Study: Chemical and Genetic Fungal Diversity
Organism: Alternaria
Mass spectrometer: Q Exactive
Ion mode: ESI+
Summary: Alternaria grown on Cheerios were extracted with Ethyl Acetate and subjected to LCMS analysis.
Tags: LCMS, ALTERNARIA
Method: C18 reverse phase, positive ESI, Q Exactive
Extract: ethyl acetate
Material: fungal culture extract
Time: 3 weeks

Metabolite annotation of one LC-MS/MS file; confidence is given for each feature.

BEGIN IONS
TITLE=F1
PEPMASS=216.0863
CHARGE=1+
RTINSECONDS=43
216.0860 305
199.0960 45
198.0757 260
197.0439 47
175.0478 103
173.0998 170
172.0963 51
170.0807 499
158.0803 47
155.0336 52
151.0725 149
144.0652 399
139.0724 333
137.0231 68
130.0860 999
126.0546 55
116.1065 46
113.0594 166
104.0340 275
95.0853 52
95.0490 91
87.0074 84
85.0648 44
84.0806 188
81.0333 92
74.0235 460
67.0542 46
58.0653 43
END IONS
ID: C9H14NO5+; most likely C9H13NO5 as [M+H]+. No structure assigned. Estimated probability 0.79.
Assigned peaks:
  m/z 58.0653 C3H8N+
  m/z 67.0542 C5H7+
  m/z 74.0235 C2H4NO2+
  m/z 81.0333 C5H5O+
  m/z 84.0806 C5H10N+
  m/z 85.0648 C5H9O+
  m/z 87.0074 C3H3O3+
  m/z 95.0490 C6H7O+
  m/z 95.0853 C7H11+
  m/z 104.0340 C3H6NO3+
  m/z 113.0594 C6H9O2+
  m/z 116.1065 C6H14NO+ loss of C3O4
  m/z 126.0546 C6H8NO2+ loss of C3H6O3
  m/z 130.0860 C6H12NO2+ loss of C3H2O3
  m/z 137.0231 C7H5O3+ loss of C2H9NO2
  m/z 144.0652 C6H10NO3+ loss of C3H4O2
  m/z 155.0336 C7H7O4+ loss of C2H7NO
  m/z 158.0803 C7H12NO3+ loss of C2H2O2
  m/z 170.0807 C8H12NO3+ loss of CH2O2
  m/z 172.0963 C8H14NO3+ loss of CO2
  m/z 198.0757 C9H12NO4+ loss of H2O
  m/z 216.0860 C9H14NO5+ precursor

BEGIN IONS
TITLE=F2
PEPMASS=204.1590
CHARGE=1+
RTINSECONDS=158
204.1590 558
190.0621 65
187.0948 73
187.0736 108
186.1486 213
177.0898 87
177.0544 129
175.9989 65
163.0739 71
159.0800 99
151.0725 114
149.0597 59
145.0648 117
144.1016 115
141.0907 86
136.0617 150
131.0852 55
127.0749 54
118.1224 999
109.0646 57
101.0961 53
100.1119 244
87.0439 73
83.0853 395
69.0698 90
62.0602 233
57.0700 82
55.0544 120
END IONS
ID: Ion formula C10H22NO3+; adduct and structure open. Estimated probability 0.99.
Assigned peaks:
  m/z 55.0544 C4H7+
  m/z 57.0700 C4H9+
  m/z 62.0602 C2H8NO+
  m/z 69.0698 C5H9+
  m/z 83.0853 C6H11+
  m/z 87.0439 C4H7O2+
  m/z 100.1119 C6H14N+
  m/z 101.0961 C6H13O+
  m/z 109.0646 C7H9O+ loss of C3H13NO2
  m/z 118.1224 C6H16NO+ loss of C4H6O2
  m/z 127.0749 C7H11O2+ loss of C3H11NO
  m/z 141.0907 C8H13O2+ loss of C2H9NO
  m/z 144.1016 C7H14NO2+ loss of C3H8O
  m/z 186.1486 C10H20NO2+ loss of H2O
  m/z 204.1590 C10H22NO3+ precursor

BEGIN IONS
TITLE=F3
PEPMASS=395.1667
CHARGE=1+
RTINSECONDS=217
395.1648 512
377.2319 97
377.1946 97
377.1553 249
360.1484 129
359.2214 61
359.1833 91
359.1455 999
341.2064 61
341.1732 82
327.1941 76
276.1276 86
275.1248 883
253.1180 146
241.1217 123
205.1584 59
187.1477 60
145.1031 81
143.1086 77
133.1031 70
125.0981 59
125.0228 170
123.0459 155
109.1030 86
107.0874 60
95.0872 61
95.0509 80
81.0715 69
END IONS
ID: Ion formula C18H28NaO8+; adduct and structure open. This ion alone may not settle the call. Estimated probability 0.92.
Assigned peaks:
  m/z 125.0228 C6H5O3+
  m/z 187.1477 C14H19+
  m/z 205.1584 C14H21O+
  m/z 241.1217 C16H17O2+
  m/z 275.1248 C14H20NaO4+
  m/z 377.1553 C18H26NaO7+ loss of H2O
  m/z 395.1648 C18H28NaO8+ precursor

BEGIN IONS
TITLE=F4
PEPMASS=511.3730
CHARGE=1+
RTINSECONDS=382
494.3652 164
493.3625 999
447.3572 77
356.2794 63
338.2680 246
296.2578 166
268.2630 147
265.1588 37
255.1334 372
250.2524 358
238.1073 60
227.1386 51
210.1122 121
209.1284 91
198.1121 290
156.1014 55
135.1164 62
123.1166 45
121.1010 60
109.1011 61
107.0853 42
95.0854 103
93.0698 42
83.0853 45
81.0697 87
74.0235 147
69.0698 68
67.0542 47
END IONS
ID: C28H51N2O6+; most likely C28H50N2O6 as [M+H]+. No structure assigned. Estimated probability 0.85.
Assigned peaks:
  m/z 67.0542 C5H7+
  m/z 69.0698 C5H9+
  m/z 74.0235 C2H4NO2+
  m/z 81.0697 C6H9+
  m/z 83.0853 C6H11+
  m/z 93.0698 C7H9+
  m/z 95.0854 C7H11+
  m/z 107.0853 C8H11+
  m/z 109.1011 C8H13+
  m/z 121.1010 C9H13+
  m/z 123.1166 C9H15+
  m/z 135.1164 C10H15+
  m/z 156.1014 C8H14NO2+
  m/z 198.1121 C10H16NO3+
  m/z 209.1284 C11H17N2O2+
  m/z 210.1122 C11H16NO3+
  m/z 227.1386 C11H19N2O3+
  m/z 238.1073 C12H16NO4+
  m/z 250.2524 C17H32N+
  m/z 255.1334 C12H19N2O4+
  m/z 268.2630 C17H34NO+
  m/z 296.2578 C18H34NO2+
  m/z 338.2680 C20H36NO3+
  m/z 356.2794 C20H38NO4+
  m/z 447.3572 C27H47N2O3+ loss of CH2O2 + H2O
  m/z 493.3625 C28H49N2O5+ loss of H2O

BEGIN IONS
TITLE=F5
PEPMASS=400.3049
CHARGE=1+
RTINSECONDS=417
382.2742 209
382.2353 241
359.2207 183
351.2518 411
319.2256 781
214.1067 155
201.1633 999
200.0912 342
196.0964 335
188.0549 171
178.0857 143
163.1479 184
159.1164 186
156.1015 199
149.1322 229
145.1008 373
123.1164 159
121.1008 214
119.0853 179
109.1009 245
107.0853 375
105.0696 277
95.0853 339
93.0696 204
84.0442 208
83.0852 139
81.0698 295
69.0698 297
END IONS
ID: Ion formula C22H42NO5+; adduct and structure open. Estimated probability 0.98.
Assigned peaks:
  m/z 69.0698 C5H9+
  m/z 81.0698 C6H9+
  m/z 83.0852 C6H11+
  m/z 93.0696 C7H9+
  m/z 95.0853 C7H11+
  m/z 105.0696 C8H9+
  m/z 107.0853 C8H11+
  m/z 109.1009 C8H13+
  m/z 119.0853 C9H11+
  m/z 121.1008 C9H13+
  m/z 123.1164 C9H15+
  m/z 145.1008 C11H13+
  m/z 149.1322 C11H17+
  m/z 156.1015 C8H14NO2+
  m/z 159.1164 C12H15+
  m/z 163.1479 C12H19+
  m/z 178.0857 C10H12NO2+
  m/z 188.0549 C7H10NO5+
  m/z 196.0964 C10H14NO3+
  m/z 200.0912 C9H14NO4+
  m/z 201.1633 C15H21+
  m/z 214.1067 C10H16NO4+
  m/z 319.2256 C20H31O3+ loss of C2H11NO2
  m/z 351.2518 C21H35O4+ loss of CH7NO

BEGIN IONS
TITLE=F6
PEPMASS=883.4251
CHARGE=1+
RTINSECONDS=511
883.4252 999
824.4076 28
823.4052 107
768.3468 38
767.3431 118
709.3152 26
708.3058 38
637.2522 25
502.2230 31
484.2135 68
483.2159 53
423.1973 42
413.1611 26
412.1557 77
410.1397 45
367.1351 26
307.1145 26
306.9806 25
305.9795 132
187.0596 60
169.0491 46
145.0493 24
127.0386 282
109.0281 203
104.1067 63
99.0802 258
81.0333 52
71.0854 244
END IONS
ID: C42H68NaO18+; most likely C42H68O18 as [M+Na]+. No structure assigned. Estimated probability 0.91.
Assigned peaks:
  m/z 71.0854 C5H11+
  m/z 81.0333 C5H5O+
  m/z 99.0802 C6H11O+
  m/z 109.0281 C6H5O2+
  m/z 127.0386 C6H7O3+
  m/z 145.0493 C6H9O4+
  m/z 169.0491 C8H9O4+
  m/z 187.0596 C8H11O5+
  m/z 307.1145 C14H20NaO6+
  m/z 367.1351 C16H24NaO8+
  m/z 423.1973 C20H32NaO8+
  m/z 483.2159 C31H31O5+
  m/z 767.3431 C36H56NaO16+
  m/z 823.4052 C40H64NaO16+ loss of C2H4O2
  m/z 883.4252 C42H68NaO18+ precursor

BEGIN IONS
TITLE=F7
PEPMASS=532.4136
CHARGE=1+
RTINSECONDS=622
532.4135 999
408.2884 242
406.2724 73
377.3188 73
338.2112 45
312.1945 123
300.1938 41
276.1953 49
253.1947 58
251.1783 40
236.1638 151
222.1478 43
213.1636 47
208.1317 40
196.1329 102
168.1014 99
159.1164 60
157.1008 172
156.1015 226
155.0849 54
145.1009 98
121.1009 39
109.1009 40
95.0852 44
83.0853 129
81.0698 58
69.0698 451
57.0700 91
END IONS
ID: Formula only (level 4): ion C36H54NO2+; adduct uncertain.
Assigned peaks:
  m/z 57.0700 C4H9+
  m/z 69.0698 C5H9+
  m/z 81.0698 C6H9+
  m/z 83.0853 C6H11+
  m/z 95.0852 C7H11+
  m/z 109.1009 C8H13+
  m/z 121.1009 C9H13+
  m/z 145.1009 C11H13+
  m/z 155.0849 C12H11+
  m/z 156.1015 C8H14NO2+
  m/z 157.1008 C12H13+
  m/z 159.1164 C12H15+
  m/z 168.1014 C9H14NO2+
  m/z 196.1329 C11H18NO2+
  m/z 213.1636 C16H21+
  m/z 222.1478 C13H20NO2+
  m/z 236.1638 C14H22NO2+
  m/z 251.1783 C19H23+
  m/z 253.1947 C19H25+
  m/z 276.1953 C17H26NO2+
  m/z 300.1938 C19H26NO2+
  m/z 312.1945 C20H26NO2+
  m/z 338.2112 C22H28NO2+
  m/z 377.3188 C28H41+
  m/z 406.2724 C27H36NO2+
  m/z 408.2884 C27H38NO2+
  m/z 532.4135 C36H54NO2+ precursor

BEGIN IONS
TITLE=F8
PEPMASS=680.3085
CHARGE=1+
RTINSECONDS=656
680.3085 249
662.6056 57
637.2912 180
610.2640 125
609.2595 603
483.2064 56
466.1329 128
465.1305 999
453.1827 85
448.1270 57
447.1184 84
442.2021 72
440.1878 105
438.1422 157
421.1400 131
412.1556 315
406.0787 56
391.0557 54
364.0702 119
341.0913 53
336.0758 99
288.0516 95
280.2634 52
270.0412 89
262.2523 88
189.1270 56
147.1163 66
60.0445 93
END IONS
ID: Formula only (level 4): C36H38FN9O4, [M+H]+.
Assigned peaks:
  m/z 60.0445 C2H6NO+
  m/z 147.1163 C11H15+
  m/z 189.1270 C13H17O+
  m/z 440.1878 C26H23FN5O+
  m/z 465.1305 C25H17N6O4+
  m/z 609.2595 C34H34FN6O4+ loss of C2H5N3
  m/z 680.3085 C36H39FN9O4+ precursor
